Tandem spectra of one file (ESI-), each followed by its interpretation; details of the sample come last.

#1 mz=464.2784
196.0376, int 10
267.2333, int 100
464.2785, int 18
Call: C22H44NO7P, seen as [M-H]-: LPE 17:1. RT = 339 s Energy setting: 30.

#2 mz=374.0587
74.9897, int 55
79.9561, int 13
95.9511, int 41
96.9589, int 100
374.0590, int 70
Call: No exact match. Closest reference: 2-Hydroxy-3-butenyl-glucosinolate, C=CC(O)CC(=NOS(=O)(=O)O)SC1OC(CO)C(O)C(O)C1O ([M-H]- 388.0378), shifted by -13.9793 (+H2 -O). Ion C11H20NO9S2-, neutral C11H21NO9S2. The scaffold is a hypothesis. RT = 353 s Energy setting: 30.
Assigned peaks: m/z 74.9897 C2H3OS-; m/z 96.9589 HO4S-; m/z 374.0590 precursor

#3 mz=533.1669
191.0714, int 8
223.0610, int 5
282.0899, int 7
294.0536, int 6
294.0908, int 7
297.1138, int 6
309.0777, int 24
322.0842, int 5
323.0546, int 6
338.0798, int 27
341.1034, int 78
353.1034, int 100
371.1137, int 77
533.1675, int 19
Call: C26H29O12-; most likely C26H30O12 as [M-H]-. No structure assigned. Class: 2-arylbenzofuran flavonoids. RT = 356 s Energy setting: 30.
Candidates for C26H30O12 [M-H]-, with the chance of each: COc1cc(C2Oc3c(OC)cc(C=CC(=O)OC4OC(CO)C(O)C(O)C4O)cc3C2CO)ccc1O (in silico), p=0.12; Aegineoside, COc1cc(C2Oc3c(OC)cc(C=CC(=O)O)cc3C2CO)ccc1OC1OC(CO)C(O)C(O)C1O, p=0.05; other, p=0.83
Assigned peaks: m/z 309.0777 C11H17O10-; m/z 323.0546 C18H11O6-; m/z 341.1034 C12H21O11-; m/z 353.1034 C13H21O11-; m/z 533.1675 precursor

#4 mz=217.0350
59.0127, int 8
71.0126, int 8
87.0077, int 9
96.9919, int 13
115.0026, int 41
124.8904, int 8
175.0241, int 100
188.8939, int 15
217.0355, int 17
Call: C8H9O7-; most likely C8H10O7 as [M-H]-. No structure assigned. RT = 374 s Energy setting: 30.
Candidates for C8H10O7 [M-H]-, with the chance of each: CC(=O)OC1=C(O)C(C(O)CO)OC1=O, p=0.25; CC(=O)OC1=C(O)C(=O)OC1C(O)CO, p=0.25; CC(=O)OCC(O)C1OC(=O)C(O)=C1O, p=0.06; other, p=0.44
Assigned peaks: m/z 59.0127 C2H3O2-; m/z 71.0126 C3H3O2-; m/z 87.0077 C3H3O3-; m/z 96.9919 C4HO3-; m/z 115.0026 C4H3O4-; m/z 175.0241 C6H7O6-; m/z 217.0355 precursor

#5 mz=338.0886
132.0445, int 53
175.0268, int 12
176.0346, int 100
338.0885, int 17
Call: C15H16NO8-; most likely C15H17NO8 as [M-H]-. No structure assigned. RT = 374 s Energy setting: 30.
Assigned peaks: m/z 132.0445 C8H6NO-; m/z 175.0268 C9H5NO3-•; m/z 176.0346 C9H6NO3-; m/z 338.0885 precursor

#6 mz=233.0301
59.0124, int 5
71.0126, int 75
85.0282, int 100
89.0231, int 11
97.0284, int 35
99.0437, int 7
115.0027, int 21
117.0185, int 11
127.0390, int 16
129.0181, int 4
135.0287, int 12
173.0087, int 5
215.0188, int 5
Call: C8H9O8-; most likely C8H10O8 as [M-H]-. No structure assigned. RT = 389 s Energy setting: 30.
Assigned peaks: m/z 59.0124 C2H3O2-; m/z 71.0126 C3H3O2-; m/z 85.0282 C4H5O2-; m/z 89.0231 C3H5O3-; m/z 97.0284 C5H5O2-; m/z 99.0437 C5H7O2-; m/z 115.0027 C4H3O4-; m/z 117.0185 C4H5O4-; m/z 127.0390 C6H7O3-; m/z 129.0181 C5H5O4-; m/z 135.0287 C4H7O5-; m/z 173.0087 C6H5O6-; m/z 215.0188 C8H7O7-

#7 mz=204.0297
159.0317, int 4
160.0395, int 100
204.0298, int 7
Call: C10H6NO4-; most likely C10H7NO4 as [M-H]-. No structure assigned. RT = 417 s Energy setting: 30.
Assigned peaks: m/z 160.0395 C9H6NO2-; m/z 204.0298 precursor

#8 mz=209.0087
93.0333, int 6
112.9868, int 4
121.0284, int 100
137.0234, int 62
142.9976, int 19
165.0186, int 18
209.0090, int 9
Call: C9H5O6-; most likely C9H6O6 as [M-H]-. No structure assigned. RT = 437 s Energy setting: 30.
Candidates for C9H6O6 [M-H]-, with the chance of each: Trimesic acid, O=C(O)c1cc(C(=O)O)cc(C(=O)O)c1, p=0.17; 1,2,4-Benzenetricarboxylic acid, O=C(O)c1ccc(C(=O)O)c(C(=O)O)c1, p=0.10; 5-[(E)-2-carboxyethenyl]-6-oxopyran-2-carboxylic acid, O=C(O)C=Cc1ccc(C(=O)O)oc1=O, p=0.07; Hemimellitic acid, O=C(O)c1cccc(C(=O)O)c1C(=O)O, p=0.05; other, p=0.61
Assigned peaks: m/z 93.0333 C6H5O-; m/z 112.9868 C4HO4-; m/z 121.0284 C7H5O2-; m/z 137.0234 C7H5O3-; m/z 142.9976 C5H3O5-; m/z 165.0186 C8H5O4-; m/z 209.0090 precursor

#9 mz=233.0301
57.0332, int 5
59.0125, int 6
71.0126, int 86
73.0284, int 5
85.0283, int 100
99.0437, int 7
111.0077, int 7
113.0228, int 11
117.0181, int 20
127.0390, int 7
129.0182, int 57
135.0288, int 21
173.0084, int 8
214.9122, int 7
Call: C8H9O8-; most likely C8H10O8 as [M-H]-. No structure assigned. RT = 444 s Energy setting: 30.
Assigned peaks: m/z 57.0332 C3H5O-; m/z 59.0125 C2H3O2-; m/z 71.0126 C3H3O2-; m/z 73.0284 C3H5O2-; m/z 85.0283 C4H5O2-; m/z 99.0437 C5H7O2-; m/z 111.0077 C5H3O3-; m/z 113.0228 C5H5O3-; m/z 117.0181 C4H5O4-; m/z 127.0390 C6H7O3-; m/z 129.0182 C5H5O4-; m/z 135.0288 C4H7O5-; m/z 173.0084 C6H5O6-

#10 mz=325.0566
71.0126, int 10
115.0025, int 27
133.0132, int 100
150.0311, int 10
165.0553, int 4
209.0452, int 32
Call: Composition C14H13O9-; not identified further. Class: Cinnamic acids and derivatives. RT = 458 s Energy setting: 30.
Assigned peaks: m/z 71.0126 C3H3O2-; m/z 115.0025 C4H3O4-; m/z 133.0132 C4H5O5-; m/z 150.0311 C8H6O3-•; m/z 165.0553 C9H9O3-

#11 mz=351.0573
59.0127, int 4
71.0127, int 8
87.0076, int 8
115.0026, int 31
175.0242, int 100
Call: Composition C12H15O12-; not identified further. Class: Dihydrofurans. RT = 459 s Energy setting: 30.
Assigned peaks: m/z 59.0127 C2H3O2-; m/z 71.0127 C3H3O2-; m/z 87.0076 C3H3O3-; m/z 115.0026 C4H3O4-; m/z 175.0242 C6H7O6-

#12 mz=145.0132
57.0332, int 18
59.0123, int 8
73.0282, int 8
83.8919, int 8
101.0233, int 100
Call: Composition C5H5O5-; not identified further. RT = 460 s Energy setting: 30.
Assigned peaks: m/z 57.0332 C3H5O-; m/z 59.0123 C2H3O2-; m/z 73.0282 C3H5O2-; m/z 101.0233 C4H5O3-

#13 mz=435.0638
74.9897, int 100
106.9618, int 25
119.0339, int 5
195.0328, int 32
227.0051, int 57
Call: Composition C13H23O12S2-; not identified further. Class: Organooxygen compounds. RT = 483 s Energy setting: 30.
Assigned peaks: m/z 74.9897 C2H3OS-; m/z 106.9618 C2H3OS2-; m/z 119.0339 C4H7O4-; m/z 195.0328 C6H11O5S-

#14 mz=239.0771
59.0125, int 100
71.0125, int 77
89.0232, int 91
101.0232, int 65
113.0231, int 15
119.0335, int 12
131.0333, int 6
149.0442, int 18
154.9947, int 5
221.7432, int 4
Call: Composition C8H15O8-; not identified further. RT = 484 s Energy setting: 30.
Candidates for C8H16O8 [M-H]-, with the chance of each: 2-(2,2-dihydroxyethoxy)-6-(hydroxymethyl)oxane-3,4,5-triol, OCC1OC(OCC(O)O)C(O)C(O)C1O, p=0.11; glycero-galacto-Octulose, OCC(O)C1OC(O)(CO)C(O)C(O)C1O, p=0.06; 2-(1,2-dihydroxyethoxy)-6-(hydroxymethyl)oxane-3,4,5-triol, OCC(O)OC1OC(CO)C(O)C(O)C1O, p=0.05; 6-(1,2,3-trihydroxypropyl)oxane-2,3,4,5-tetrol, OCC(O)C(O)C1OC(O)C(O)C(O)C1O, p=0.04; other, p=0.74
Assigned peaks: m/z 59.0125 C2H3O2-; m/z 71.0125 C3H3O2-; m/z 89.0232 C3H5O3-; m/z 101.0232 C4H5O3-; m/z 113.0231 C5H5O3-; m/z 119.0335 C4H7O4-; m/z 131.0333 C5H7O4-; m/z 149.0442 C5H9O5-

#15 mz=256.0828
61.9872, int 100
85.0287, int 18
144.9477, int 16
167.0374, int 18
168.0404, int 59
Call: Ion formula probably C11H14NO6-. May be an in-source fragment. RT = 495 s Energy setting: 30.
Assigned peaks: m/z 85.0287 C4H5O2-; m/z 168.0404 C8H8O4-•

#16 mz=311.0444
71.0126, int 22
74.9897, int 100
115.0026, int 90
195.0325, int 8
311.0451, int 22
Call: C10H15O9S-; most likely C10H16O9S as [M-H]-. No structure assigned. RT = 498 s Energy setting: 30.
Candidates for C10H16O9S [M-H]-, with the chance of each: O=C(O)CC(SC1OC(CO)C(O)C(O)C1O)C(=O)O (in silico), p=0.22; other, p=0.78
Assigned peaks: m/z 71.0126 C3H3O2-; m/z 74.9897 C2H3OS-; m/z 115.0026 C4H3O4-; m/z 195.0325 C6H11O5S-

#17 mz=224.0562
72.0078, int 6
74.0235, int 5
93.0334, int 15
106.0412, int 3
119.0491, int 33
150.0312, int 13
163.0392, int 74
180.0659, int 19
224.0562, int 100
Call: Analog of Tyrosine (NC(Cc1ccc(O)cc1)C(=O)O); mass difference +43.9898, +CO2. So [M-H]- of C10H11NO5. Likely change: a carboxyl group added. The link is tentative. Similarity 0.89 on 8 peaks. RT = 504 s Energy setting: 30.
Assigned peaks: m/z 72.0078 C2H2NO2-; m/z 74.0235 C2H4NO2-; m/z 93.0334 C6H5O-; m/z 119.0491 C8H7O-; m/z 150.0312 C8H6O3-•; m/z 163.0392 C9H7O3-; m/z 180.0659 C9H10NO3-; m/z 224.0562 precursor

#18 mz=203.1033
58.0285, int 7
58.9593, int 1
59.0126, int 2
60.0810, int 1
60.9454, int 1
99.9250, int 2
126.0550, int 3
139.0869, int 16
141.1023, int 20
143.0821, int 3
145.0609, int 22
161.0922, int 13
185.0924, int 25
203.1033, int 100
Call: Composition C8H15N2O4-; not identified further. Class: Carboxylic acids and derivatives. RT = 506 s Energy setting: 30.
Assigned peaks: m/z 58.0285 C2H4NO-; m/z 59.0126 C2H3O2-; m/z 60.0810 C3H10N-; m/z 126.0550 C6H8NO2-; m/z 139.0869 C7H11N2O-; m/z 141.1023 C7H13N2O-; m/z 143.0821 C6H11N2O2-; m/z 145.0609 C5H9N2O3-; m/z 161.0922 C6H13N2O3-; m/z 185.0924 C8H13N2O3-; m/z 203.1033 precursor

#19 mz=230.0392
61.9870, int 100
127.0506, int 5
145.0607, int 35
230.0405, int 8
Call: Unassigned. RT = 511 s Energy setting: 30.

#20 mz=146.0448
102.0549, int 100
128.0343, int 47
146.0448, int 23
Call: glutamic acid, NC(CCC(=O)O)C(=O)O; C5H9NO4, [M-H]-. No standard was run. Class: Carboxylic acids and derivatives. RT = 520 s Energy setting: 30.
Candidates for C5H9NO4 [M-H]-, with the chance of each: glutamic acid, NC(CCC(=O)O)C(=O)O, p=0.96; other, p=0.04
Assigned peaks: m/z 102.0549 C4H8NO2-; m/z 128.0343 C5H6NO3-; m/z 146.0448 precursor

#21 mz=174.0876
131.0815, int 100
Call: C6H12N3O3-; most likely C6H13N3O3 as [M-H]-. No structure assigned. Class: Carboxylic acids and derivatives. RT = 522 s Energy setting: 30.
Candidates for C6H13N3O3 [M-H]-, with the chance of each: Citrulline, NC(=O)NCCCC(N)C(=O)O, p=0.14; 5-amino-2-(carbamoylamino)pentanoic acid, NCCCC(NC(N)=O)C(=O)O, p=0.03; other, p=0.83
Assigned peaks: m/z 131.0815 C5H11N2O2-

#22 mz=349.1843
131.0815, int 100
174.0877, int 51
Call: Composition C12H25N6O6-; not identified further. Class: Carboxylic acids and derivatives. RT = 522 s Energy setting: 30.
Assigned peaks: m/z 131.0815 C5H11N2O2-; m/z 174.0877 C6H12N3O3-

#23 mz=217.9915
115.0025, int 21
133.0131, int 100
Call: No confident match or formula. RT = 529 s Energy setting: 30.

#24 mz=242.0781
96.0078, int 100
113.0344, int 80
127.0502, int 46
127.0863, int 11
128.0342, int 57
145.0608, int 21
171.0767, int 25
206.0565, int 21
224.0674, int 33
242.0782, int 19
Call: Composition C9H12N3O5-; not identified further. Class: Carboxylic acids and derivatives. RT = 544 s Energy setting: 30.
Assigned peaks: m/z 96.0078 C4H2NO2-; m/z 113.0344 C4H5N2O2-; m/z 127.0502 C5H7N2O2-; m/z 127.0863 C6H11N2O-; m/z 128.0342 C5H6NO3-; m/z 145.0608 C5H9N2O3-; m/z 171.0767 C7H11N2O3-; m/z 206.0565 C9H8N3O3-; m/z 242.0782 precursor

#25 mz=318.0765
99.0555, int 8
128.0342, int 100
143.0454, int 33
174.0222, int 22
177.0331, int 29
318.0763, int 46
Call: Composition C11H16N3O6S-; not identified further. Class: Carboxylic acids and derivatives. RT = 559 s Energy setting: 30.
Assigned peaks: m/z 99.0555 C4H7N2O-; m/z 128.0342 C5H6NO3-; m/z 143.0454 C5H7N2O3-; m/z 174.0222 C6H8NO3S-; m/z 177.0331 C5H9N2O3S-; m/z 318.0763 precursor

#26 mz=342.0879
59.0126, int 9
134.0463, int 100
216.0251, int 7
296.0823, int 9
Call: Composition C12H16N5O5S-; not identified further. RT = 579 s Energy setting: 30.
Assigned peaks: m/z 59.0126 C2H3O2-; m/z 134.0463 C5H4N5-

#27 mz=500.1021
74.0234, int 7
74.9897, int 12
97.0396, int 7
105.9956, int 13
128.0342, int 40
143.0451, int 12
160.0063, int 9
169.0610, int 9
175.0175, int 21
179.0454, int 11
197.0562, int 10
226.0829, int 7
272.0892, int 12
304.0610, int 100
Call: C16H26N3O11S2-; most likely C16H27N3O11S2 as [M-H]-. No structure assigned. RT = 585 s Energy setting: 30.
Candidates for C16H27N3O11S2 [M-H]-, with the chance of each: NC(CCC(=O)NC(CSSC1OC(CO)C(O)C(O)C1O)C(=O)NCC(=O)O)C(=O)O (in silico), p=0.23; other, p=0.77
Assigned peaks: m/z 74.0234 C2H4NO2-; m/z 74.9897 C2H3OS-; m/z 97.0396 C4H5N2O-; m/z 105.9956 C2H4NO2S-; m/z 128.0342 C5H6NO3-; m/z 143.0451 C5H7N2O3-; m/z 160.0063 C5H6NO3S-; m/z 169.0610 C7H9N2O3-; m/z 179.0454 C8H7N2O3-; m/z 197.0562 C8H9N2O4-

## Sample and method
Organism or sample type: Arabidopsis thaliana
Instrument: Thermo Q Exactive HF hybrid Orbitrap
Method: HILIC amide, negative mode
Material: plant tissue
Study: Arabidopsis Nit1 knockout metabolomics
